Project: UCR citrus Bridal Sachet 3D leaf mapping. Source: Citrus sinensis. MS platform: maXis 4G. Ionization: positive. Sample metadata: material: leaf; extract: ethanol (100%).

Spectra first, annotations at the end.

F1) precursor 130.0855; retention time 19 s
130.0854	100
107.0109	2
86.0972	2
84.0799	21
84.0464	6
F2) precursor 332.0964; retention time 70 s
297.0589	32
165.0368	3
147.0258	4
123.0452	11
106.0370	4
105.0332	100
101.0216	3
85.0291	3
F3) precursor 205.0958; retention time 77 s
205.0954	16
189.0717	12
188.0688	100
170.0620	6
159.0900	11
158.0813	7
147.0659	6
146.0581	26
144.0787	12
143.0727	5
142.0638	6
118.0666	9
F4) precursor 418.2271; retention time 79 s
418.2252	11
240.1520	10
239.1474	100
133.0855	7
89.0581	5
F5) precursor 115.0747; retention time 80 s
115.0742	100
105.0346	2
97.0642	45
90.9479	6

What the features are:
F1 (130.0855): C6H12NO2+; most likely C6H11NO2 as [M+H]+. No structure assigned. Likely class: Carboxylic acids and derivatives.
Assigned peaks: 84.0799 = C5H10N+ | 86.0972 = C5H12N+ | 130.0854 = C6H12NO2+ (precursor)
Candidates for C6H11NO2 [M+H]+, with the chance of each: Pipecolic acid, O=C(O)C1CCCCN1: 19% | N-Methyl-L-proline, CN1CCCC1C(=O)O: 5% | cycloleucine, NC1(C(=O)O)CCCC1: 3% | none of these: 73%
F2 (332.0964): C13H18NO9+; most likely C13H14O9 as [M+NH4]+. No structure assigned.
Assigned peaks: 105.0332 = C7H5O+ | 297.0589 = C13H13O8+
Candidates for C13H14O9 [M+NH4]+, with the chance of each: 2-benzoyloxy-3,4,5-trihydroxyhexanedioic acid, O=C(OC(C(=O)O)C(O)C(O)C(O)C(=O)O)c1ccccc1: 50% | O=C(OC(C(O)C(=O)O)C(O)C(O)C(=O)O)c1ccccc1 (in silico): 4% | none of these: 46%
F3 (205.0958): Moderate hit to Tryptophan, NC(Cc1c[nH]c2ccccc12)C(=O)O; C11H12N2O2 as [M+H]+. The formula is firmer than the structure. The isomer O=C(O)CNCc1c[nH]c2ccccc12 fits about as well.
Assigned peaks: 142.0638 = C10H8N+ | 144.0787 = C10H10N+ | 146.0581 = C9H8NO+ | 159.0900 = C10H11N2+ | 188.0688 = C11H10NO2+ | 205.0954 = C11H13N2O2+ (precursor)
F4 (418.2271): C16H36NO11+; most likely C16H32O11 as [M+NH4]+. No structure assigned. Likely class: Organooxygen compounds.
Assigned peaks: 89.0581 = C4H9O2+ | 133.0855 = C6H13O3+ | 239.1474 = C10H23O6+ | 418.2252 = C16H36NO11+ (precursor)
Candidates for C16H32O11 [M+NH4]+, with the chance of each: OCCOCCOCCOCCOCCOC1OC(CO)C(O)C(O)C1O (in silico): 20% | none of these: 80%
F5 (115.0747): C6H11O2+; most likely C6H10O2 as [M+H]+. No structure assigned.
Assigned peaks: 97.0642 = C6H9O+ | 115.0742 = C6H11O2+ (precursor)
Candidates for C6H10O2 [M+H]+, with the chance of each: Hexane-2,5-dione, CC(=O)CCC(C)=O: 14% | Cyclopentanecarboxylic acid, O=C(O)C1CCCC1: 5% | 3-hexenoic acid, CCC=CCC(=O)O: 4% | Caprolactone, O=C1CCCCCO1: 3% | none of these: 74%
